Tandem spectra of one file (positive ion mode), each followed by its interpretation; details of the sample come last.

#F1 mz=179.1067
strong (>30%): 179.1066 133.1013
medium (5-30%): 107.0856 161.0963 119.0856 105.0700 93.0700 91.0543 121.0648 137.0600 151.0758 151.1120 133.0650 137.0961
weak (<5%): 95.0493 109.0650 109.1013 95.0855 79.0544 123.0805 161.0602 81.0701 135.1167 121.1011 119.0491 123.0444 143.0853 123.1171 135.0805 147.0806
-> Ion formula C11H15O2+; adduct and structure open. Confidence 1.00. It comes off at 5.1 min.
Peak formulas, by exact mass: 179.1066 C11H15O2+ precursor; 161.0963 C11H13O+; 151.1120 C10H15O+; 151.0758 C9H11O2+; 143.0853 C11H11+; 137.0961 C9H13O+; 137.0600 C8H9O2+; 135.1167 C10H15+; 135.0805 C9H11O+; 133.1013 C10H13+; 133.0650 C9H9O+; 123.1171 C9H15+; 123.0805 C8H11O+; 123.0444 C7H7O2+; 121.1011 C9H13+; 121.0648 C8H9O+; 119.0856 C9H11+; 119.0491 C8H7O+; 109.1013 C8H13+; 109.0650 C7H9O+; 107.0856 C8H11+; 105.0700 C8H9+; 95.0855 C7H11+; 95.0493 C6H7O+; 93.0700 C7H9+; 91.0543 C7H7+; 81.0701 C6H9+; 79.0544 C6H7+

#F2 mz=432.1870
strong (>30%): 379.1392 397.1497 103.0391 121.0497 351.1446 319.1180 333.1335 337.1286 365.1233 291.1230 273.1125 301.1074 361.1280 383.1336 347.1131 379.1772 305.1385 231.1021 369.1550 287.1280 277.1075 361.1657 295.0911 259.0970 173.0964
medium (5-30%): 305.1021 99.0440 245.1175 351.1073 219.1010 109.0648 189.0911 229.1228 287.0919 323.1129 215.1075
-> Ion formula C19H30NO10+; adduct and structure open. Confidence 0.97. It comes off at 5.1 min.
Peak formulas, by exact mass: 397.1497 C19H25O9+; 383.1336 C18H23O9+; 379.1392 C19H23O8+; 369.1550 C18H25O8+; 365.1233 C18H21O8+; 361.1280 C19H21O7+; 351.1446 C18H23O7+; 351.1073 C17H19O8+; 347.1131 C18H19O7+; 337.1286 C17H21O7+; 333.1335 C18H21O6+; 323.1129 C16H19O7+; 319.1180 C17H19O6+; 305.1385 C17H21O5+; 305.1021 C16H17O6+; 301.1074 C17H17O5+; 291.1230 C16H19O5+; 287.1280 C17H19O4+; 287.0919 C16H15O5+; 273.1125 C16H17O4+; 231.1021 C14H15O3+; 229.1228 C15H17O2+; 219.1010 C13H15O3+; 215.1075 C14H15O2+; 189.0911 C12H13O2+; 173.0964 C12H13O+; 121.0497 C4H9O4+; 109.0648 C7H9O+; 103.0391 C4H7O3+; 99.0440 C5H7O2+

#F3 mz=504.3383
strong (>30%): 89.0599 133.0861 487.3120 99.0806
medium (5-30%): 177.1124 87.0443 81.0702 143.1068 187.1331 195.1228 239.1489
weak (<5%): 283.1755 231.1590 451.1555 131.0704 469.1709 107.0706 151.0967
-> C22H50NO11+; most likely C22H46O11 as [M+NH4]+. No structure assigned. Confidence 0.98. It comes off at 5.1 min.
Peak formulas, by exact mass: 487.3120 C22H47O11+; 283.1755 C12H27O7+; 239.1489 C10H23O6+; 231.1590 C12H23O4+; 195.1228 C8H19O5+; 187.1331 C10H19O3+; 177.1124 C8H17O4+; 143.1068 C8H15O2+; 133.0861 C6H13O3+; 99.0806 C6H11O+; 89.0599 C4H9O2+; 87.0443 C4H7O2+; 81.0702 C6H9+

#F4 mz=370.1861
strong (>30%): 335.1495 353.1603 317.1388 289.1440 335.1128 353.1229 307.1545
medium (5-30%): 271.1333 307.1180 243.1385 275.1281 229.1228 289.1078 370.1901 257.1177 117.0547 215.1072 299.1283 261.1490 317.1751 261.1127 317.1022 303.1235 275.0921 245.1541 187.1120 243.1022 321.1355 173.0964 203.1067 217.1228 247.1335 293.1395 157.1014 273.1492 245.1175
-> C18H28NO7+; most likely C18H24O7 as [M+NH4]+. No structure assigned. Confidence 0.98. It comes off at 5.2 min.
Peak formulas, by exact mass: 370.1901 C18H28NO7+ precursor; 353.1603 C18H25O7+; 335.1495 C18H23O6+; 317.1388 C18H21O5+; 307.1545 C17H23O5+; 307.1180 C16H19O6+; 303.1235 C17H19O5+; 299.1283 C18H19O4+; 293.1395 C16H21O5+; 289.1440 C17H21O4+; 289.1078 C16H17O5+; 275.1281 C16H19O4+; 275.0921 C15H15O5+; 273.1492 C17H21O3+; 271.1333 C17H19O3+; 261.1490 C16H21O3+; 261.1127 C15H17O4+; 257.1177 C16H17O3+; 247.1335 C15H19O3+; 245.1541 C16H21O2+; 245.1175 C15H17O3+; 243.1385 C16H19O2+; 243.1022 C15H15O3+; 229.1228 C15H17O2+; 217.1228 C14H17O2+; 203.1067 C13H15O2+; 187.1120 C13H15O+; 173.0964 C12H13O+; 157.1014 C12H13+; 117.0547 C5H9O3+

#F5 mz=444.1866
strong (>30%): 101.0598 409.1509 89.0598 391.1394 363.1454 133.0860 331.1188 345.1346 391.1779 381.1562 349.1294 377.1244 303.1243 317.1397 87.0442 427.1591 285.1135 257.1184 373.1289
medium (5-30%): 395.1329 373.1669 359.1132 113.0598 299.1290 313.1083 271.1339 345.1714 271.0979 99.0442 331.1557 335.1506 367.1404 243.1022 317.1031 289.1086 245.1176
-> C20H30NO10+; most likely C20H26O10 as [M+NH4]+. No structure assigned. Confidence 0.97. It comes off at 5.2 min.
Peak formulas, by exact mass: 427.1591 C20H27O10+; 409.1509 C20H25O9+; 395.1329 C19H23O9+; 391.1394 C20H23O8+; 377.1244 C19H21O8+; 373.1289 C20H21O7+; 363.1454 C19H23O7+; 359.1132 C19H19O7+; 349.1294 C18H21O7+; 345.1346 C19H21O6+; 331.1188 C18H19O6+; 317.1397 C18H21O5+; 317.1031 C17H17O6+; 313.1083 C18H17O5+; 299.1290 C18H19O4+; 271.1339 C17H19O3+; 245.1176 C15H17O3+; 243.1022 C15H15O3+; 133.0860 C6H13O3+; 113.0598 C6H9O2+; 101.0598 C5H9O2+; 99.0442 C5H7O2+; 89.0598 C4H9O2+; 87.0442 C4H7O2+

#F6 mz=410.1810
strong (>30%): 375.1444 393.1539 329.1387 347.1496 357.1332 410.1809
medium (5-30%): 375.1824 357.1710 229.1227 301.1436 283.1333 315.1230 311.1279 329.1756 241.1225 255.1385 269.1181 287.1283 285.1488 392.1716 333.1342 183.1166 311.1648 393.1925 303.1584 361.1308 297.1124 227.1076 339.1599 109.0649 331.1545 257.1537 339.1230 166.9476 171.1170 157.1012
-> Ion formula C20H28NO8+; adduct and structure open. Confidence 1.00. It comes off at 5.2 min.
Peak formulas, by exact mass: 410.1809 C20H28NO8+ precursor; 393.1539 C20H25O8+; 392.1716 C20H26NO7+; 375.1444 C20H23O7+; 357.1332 C20H21O6+; 347.1496 C19H23O6+; 339.1230 C20H19O5+; 333.1342 C18H21O6+; 331.1545 C19H23O5+; 329.1387 C19H21O5+; 315.1230 C18H19O5+; 311.1279 C19H19O4+; 301.1436 C18H21O4+; 297.1124 C18H17O4+; 287.1283 C17H19O4+; 285.1488 C18H21O3+; 283.1333 C18H19O3+; 269.1181 C17H17O3+; 257.1537 C17H21O2+; 255.1385 C17H19O2+; 241.1225 C16H17O2+; 229.1227 C15H17O2+; 227.1076 C15H15O2+; 183.1166 C14H15+; 171.1170 C13H15+; 157.1012 C12H13+; 109.0649 C7H9O+

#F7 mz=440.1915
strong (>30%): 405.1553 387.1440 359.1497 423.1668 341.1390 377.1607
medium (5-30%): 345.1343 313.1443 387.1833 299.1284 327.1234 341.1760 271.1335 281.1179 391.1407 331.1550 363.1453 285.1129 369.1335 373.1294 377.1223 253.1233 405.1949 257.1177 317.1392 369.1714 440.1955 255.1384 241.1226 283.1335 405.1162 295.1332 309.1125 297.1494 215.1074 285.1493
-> C21H30NO9+; most likely C21H26O9 as [M+NH4]+. No structure assigned. Confidence 0.95. It comes off at 5.3 min.
Peak formulas, by exact mass: 440.1955 C21H30NO9+ precursor; 423.1668 C21H27O9+; 405.1553 C21H25O8+; 387.1440 C21H23O7+; 377.1607 C20H25O7+; 373.1294 C20H21O7+; 369.1335 C21H21O6+; 363.1453 C19H23O7+; 359.1497 C20H23O6+; 345.1343 C19H21O6+; 341.1390 C20H21O5+; 331.1550 C19H23O5+; 327.1234 C19H19O5+; 317.1392 C18H21O5+; 313.1443 C19H21O4+; 309.1125 C19H17O4+; 299.1284 C18H19O4+; 297.1494 C19H21O3+; 295.1332 C19H19O3+; 285.1493 C18H21O3+; 283.1335 C18H19O3+; 281.1179 C18H17O3+; 271.1335 C17H19O3+; 257.1177 C16H17O3+; 255.1384 C17H19O2+; 241.1226 C16H17O2+; 215.1074 C14H15O2+

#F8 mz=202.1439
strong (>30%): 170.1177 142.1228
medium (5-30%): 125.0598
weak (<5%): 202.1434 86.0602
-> Ion formula C10H20NO3+; adduct and structure open. Confidence 1.00. It comes off at 5.3 min.
Peak formulas, by exact mass: 202.1434 C10H20NO3+ precursor; 170.1177 C9H16NO2+; 142.1228 C8H16NO+; 125.0598 C7H9O2+

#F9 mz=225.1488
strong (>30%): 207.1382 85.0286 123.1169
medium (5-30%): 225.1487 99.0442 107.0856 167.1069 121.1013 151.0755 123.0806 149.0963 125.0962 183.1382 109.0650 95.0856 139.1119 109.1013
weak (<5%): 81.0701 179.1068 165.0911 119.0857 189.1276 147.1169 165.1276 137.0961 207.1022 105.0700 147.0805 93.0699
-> C13H21O3+; most likely C13H20O3 as [M+H]+. No structure assigned. Confidence 0.95. It comes off at 5.3 min.
Peak formulas, by exact mass: 225.1487 C13H21O3+ precursor; 207.1382 C13H19O2+; 189.1276 C13H17O+; 183.1382 C11H19O2+; 179.1068 C11H15O2+; 167.1069 C10H15O2+; 165.0911 C10H13O2+; 151.0755 C9H11O2+; 149.0963 C10H13O+; 147.1169 C11H15+; 139.1119 C9H15O+; 125.0962 C8H13O+; 123.1169 C9H15+; 123.0806 C8H11O+; 121.1013 C9H13+; 119.0857 C9H11+; 109.1013 C8H13+; 109.0650 C7H9O+; 107.0856 C8H11+; 99.0442 C5H7O2+; 95.0856 C7H11+; 85.0286 C4H5O2+; 81.0701 C6H9+

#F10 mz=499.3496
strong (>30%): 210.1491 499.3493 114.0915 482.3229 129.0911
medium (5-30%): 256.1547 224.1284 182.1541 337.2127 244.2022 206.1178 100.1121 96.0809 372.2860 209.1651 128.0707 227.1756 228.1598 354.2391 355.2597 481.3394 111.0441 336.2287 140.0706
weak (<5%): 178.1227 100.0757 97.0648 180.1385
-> C25H47N4O6+; most likely C25H46N4O6 as [M+H]+. No structure assigned. Class: Fatty Acyls. Confidence 1.00. It comes off at 5.3 min.
Peak formulas, by exact mass: 499.3493 C25H47N4O6+ precursor; 482.3229 C25H44N3O6+; 481.3394 C25H45N4O5+; 372.2860 C19H38N3O4+; 355.2597 C19H35N2O4+; 354.2391 C18H32N3O4+; 337.2127 C18H29N2O4+; 336.2287 C18H30N3O3+; 256.1547 C13H22NO4+; 244.2022 C12H26N3O2+; 228.1598 C12H22NO3+; 227.1756 C12H23N2O2+; 224.1284 C12H18NO3+; 210.1491 C12H20NO2+; 209.1651 C12H21N2O+; 206.1178 C12H16NO2+; 182.1541 C11H20NO+; 178.1227 C11H16NO+; 140.0706 C7H10NO2+; 129.0911 C7H13O2+; 128.0707 C6H10NO2+; 114.0915 C6H12NO+; 111.0441 C6H7O2+; 100.1121 C6H14N+; 100.0757 C5H10NO+; 96.0809 C6H10N+

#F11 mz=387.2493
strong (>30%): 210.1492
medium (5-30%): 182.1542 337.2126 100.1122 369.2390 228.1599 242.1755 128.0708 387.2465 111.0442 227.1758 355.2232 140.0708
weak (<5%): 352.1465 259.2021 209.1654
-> C19H35N2O6+; most likely C19H34N2O6 as [M+H]+. No structure assigned. Confidence 1.00. It comes off at 5.4 min.
Peak formulas, by exact mass: 387.2465 C19H35N2O6+ precursor; 369.2390 C19H33N2O5+; 355.2232 C18H31N2O5+; 337.2126 C18H29N2O4+; 242.1755 C13H24NO3+; 228.1599 C12H22NO3+; 227.1758 C12H23N2O2+; 210.1492 C12H20NO2+; 182.1542 C11H20NO+; 140.0708 C7H10NO2+; 128.0708 C6H10NO2+; 111.0442 C6H7O2+; 100.1122 C6H14N+

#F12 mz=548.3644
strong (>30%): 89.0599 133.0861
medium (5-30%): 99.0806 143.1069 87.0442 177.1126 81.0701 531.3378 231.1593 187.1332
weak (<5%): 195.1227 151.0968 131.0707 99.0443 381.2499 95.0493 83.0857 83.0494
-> C24H54NO12+; most likely C24H50O12 as [M+NH4]+. No structure assigned. Confidence 0.97. It comes off at 5.4 min.
Peak formulas, by exact mass: 531.3378 C24H51O12+; 231.1593 C12H23O4+; 195.1227 C8H19O5+; 187.1332 C10H19O3+; 177.1126 C8H17O4+; 151.0968 C6H15O4+; 143.1069 C8H15O2+; 133.0861 C6H13O3+; 131.0707 C6H11O3+; 99.0806 C6H11O+; 99.0443 C5H7O2+; 89.0599 C4H9O2+; 87.0442 C4H7O2+; 81.0701 C6H9+

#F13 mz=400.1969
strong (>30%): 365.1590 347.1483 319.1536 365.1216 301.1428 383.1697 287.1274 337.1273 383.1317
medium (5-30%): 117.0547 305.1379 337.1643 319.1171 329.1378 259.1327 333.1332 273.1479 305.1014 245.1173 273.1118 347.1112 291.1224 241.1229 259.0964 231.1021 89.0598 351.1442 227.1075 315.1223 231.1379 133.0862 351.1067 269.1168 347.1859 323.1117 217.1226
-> C19H30NO8+; most likely C19H26O8 as [M+NH4]+. No structure assigned. Confidence 0.97. It comes off at 5.4 min.
Peak formulas, by exact mass: 383.1697 C19H27O8+; 365.1590 C19H25O7+; 351.1442 C18H23O7+; 347.1483 C19H23O6+; 337.1643 C18H25O6+; 333.1332 C18H21O6+; 329.1378 C19H21O5+; 319.1536 C18H23O5+; 319.1171 C17H19O6+; 315.1223 C18H19O5+; 305.1379 C17H21O5+; 305.1014 C16H17O6+; 291.1224 C16H19O5+; 287.1274 C17H19O4+; 273.1479 C17H21O3+; 273.1118 C16H17O4+; 269.1168 C17H17O3+; 259.1327 C16H19O3+; 241.1229 C16H17O2+; 231.1379 C15H19O2+; 217.1226 C14H17O2+; 133.0862 C6H13O3+; 117.0547 C5H9O3+; 89.0598 C4H9O2+

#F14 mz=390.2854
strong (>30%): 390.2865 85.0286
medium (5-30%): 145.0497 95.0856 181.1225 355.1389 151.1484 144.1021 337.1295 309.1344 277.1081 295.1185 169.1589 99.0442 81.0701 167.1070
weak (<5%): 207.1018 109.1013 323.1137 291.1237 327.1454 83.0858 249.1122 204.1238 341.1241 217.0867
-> Fragments are those of a acylcarnitine. Mass fits CAR 13:0;O2, C20H39NO6, as [M+H]+. Only the carbons, unsaturation and extra oxygens of the chain are known. It comes off at 5.4 min.
Peak formulas, by exact mass: 390.2865 C20H40NO6+ precursor; 207.1018 C12H15O3+; 181.1225 C11H17O2+; 169.1589 C11H21O+; 167.1070 C10H15O2+; 151.1484 C11H19+; 145.0497 C6H9O4+; 144.1021 C7H14NO2+; 109.1013 C8H13+; 99.0442 C5H7O2+; 95.0856 C7H11+; 85.0286 C4H5O2+; 81.0701 C6H9+

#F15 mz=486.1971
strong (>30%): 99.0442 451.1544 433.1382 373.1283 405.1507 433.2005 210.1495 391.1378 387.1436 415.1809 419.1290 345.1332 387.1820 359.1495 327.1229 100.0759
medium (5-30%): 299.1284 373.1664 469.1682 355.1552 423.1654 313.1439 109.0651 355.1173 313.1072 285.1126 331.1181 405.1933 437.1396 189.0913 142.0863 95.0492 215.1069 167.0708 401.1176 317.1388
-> Ion formula C22H32NO11+; adduct and structure open. Confidence 0.99. It comes off at 5.4 min.
Peak formulas, by exact mass: 423.1654 C21H27O9+; 387.1436 C21H23O7+; 373.1283 C20H21O7+; 359.1495 C20H23O6+; 355.1552 C21H23O5+; 355.1173 C20H19O6+; 345.1332 C19H21O6+; 327.1229 C19H19O5+; 317.1388 C18H21O5+; 313.1439 C19H21O4+; 215.1069 C14H15O2+; 210.1495 C12H20NO2+; 189.0913 C12H13O2+; 167.0708 C9H11O3+; 109.0651 C7H9O+; 99.0442 C5H7O2+; 95.0492 C6H7O+

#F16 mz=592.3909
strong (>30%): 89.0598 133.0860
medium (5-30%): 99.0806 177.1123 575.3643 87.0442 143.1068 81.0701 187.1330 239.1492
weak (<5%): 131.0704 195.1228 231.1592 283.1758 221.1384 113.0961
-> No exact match. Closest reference: dodecaethylene glycol, OCCOCCOCCOCCOCCOCCOCCOCCOCCOCCOCCOCCO ([M+NH4]+ 564.3590), shifted by +28.0313 (+C2H4). Likely C26H54O13, observed as [M+NH4]+. Treat the relationship as a lead only. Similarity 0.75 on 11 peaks. It comes off at 5.5 min.
Peak formulas, by exact mass: 575.3643 C26H55O13+; 221.1384 C10H21O5+; 177.1123 C8H17O4+; 133.0860 C6H13O3+; 131.0704 C6H11O3+; 89.0598 C4H9O2+; 87.0442 C4H7O2+

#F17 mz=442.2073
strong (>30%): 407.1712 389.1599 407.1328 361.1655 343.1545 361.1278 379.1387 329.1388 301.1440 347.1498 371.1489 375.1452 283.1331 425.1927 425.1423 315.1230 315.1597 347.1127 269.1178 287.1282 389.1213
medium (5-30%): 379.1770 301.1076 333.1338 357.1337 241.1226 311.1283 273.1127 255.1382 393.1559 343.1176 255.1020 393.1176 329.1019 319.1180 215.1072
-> C21H32NO9+; most likely C21H28O9 as [M+NH4]+. No structure assigned. Confidence 0.98. It comes off at 5.5 min.
Peak formulas, by exact mass: 407.1712 C21H27O8+; 393.1559 C20H25O8+; 389.1599 C21H25O7+; 379.1387 C19H23O8+; 375.1452 C20H23O7+; 371.1489 C21H23O6+; 361.1655 C20H25O6+; 361.1278 C19H21O7+; 357.1337 C20H21O6+; 347.1498 C19H23O6+; 347.1127 C18H19O7+; 343.1545 C20H23O5+; 343.1176 C19H19O6+; 333.1338 C18H21O6+; 329.1388 C19H21O5+; 329.1019 C18H17O6+; 315.1597 C19H23O4+; 315.1230 C18H19O5+; 311.1283 C19H19O4+; 301.1440 C18H21O4+; 283.1331 C18H19O3+; 241.1226 C16H17O2+; 215.1072 C14H15O2+

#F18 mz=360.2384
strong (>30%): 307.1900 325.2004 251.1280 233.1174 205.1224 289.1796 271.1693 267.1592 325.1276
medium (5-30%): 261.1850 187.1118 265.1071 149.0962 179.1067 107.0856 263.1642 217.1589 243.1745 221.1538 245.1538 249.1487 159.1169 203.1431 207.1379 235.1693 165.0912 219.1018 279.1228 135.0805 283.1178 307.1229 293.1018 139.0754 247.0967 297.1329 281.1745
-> C18H34NO6+; most likely C18H30O6 as [M+NH4]+. No structure assigned. Confidence 0.99. It comes off at 5.5 min.
Peak formulas, by exact mass: 325.2004 C18H29O5+; 307.1900 C18H27O4+; 289.1796 C18H25O3+; 281.1745 C16H25O4+; 271.1693 C18H23O2+; 267.1592 C15H23O4+; 263.1642 C16H23O3+; 261.1850 C17H25O2+; 249.1487 C15H21O3+; 245.1538 C16H21O2+; 243.1745 C17H23O+; 235.1693 C15H23O2+; 217.1589 C15H21O+; 187.1118 C13H15O+; 179.1067 C11H15O2+; 165.0912 C10H13O2+; 159.1169 C12H15+; 149.0962 C10H13O+; 139.0754 C8H11O2+; 135.0805 C9H11O+; 107.0856 C8H11+

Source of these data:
Source given for the study: environmental samples
Acquired on: Q Exactive
Study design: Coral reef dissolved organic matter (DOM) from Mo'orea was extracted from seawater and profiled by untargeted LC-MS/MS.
Material: seawater DOM (PPL extract)
Setting: coral reef, Mo'orea
Method: Q Exactive LC-MS/MS, PPL extract
Study: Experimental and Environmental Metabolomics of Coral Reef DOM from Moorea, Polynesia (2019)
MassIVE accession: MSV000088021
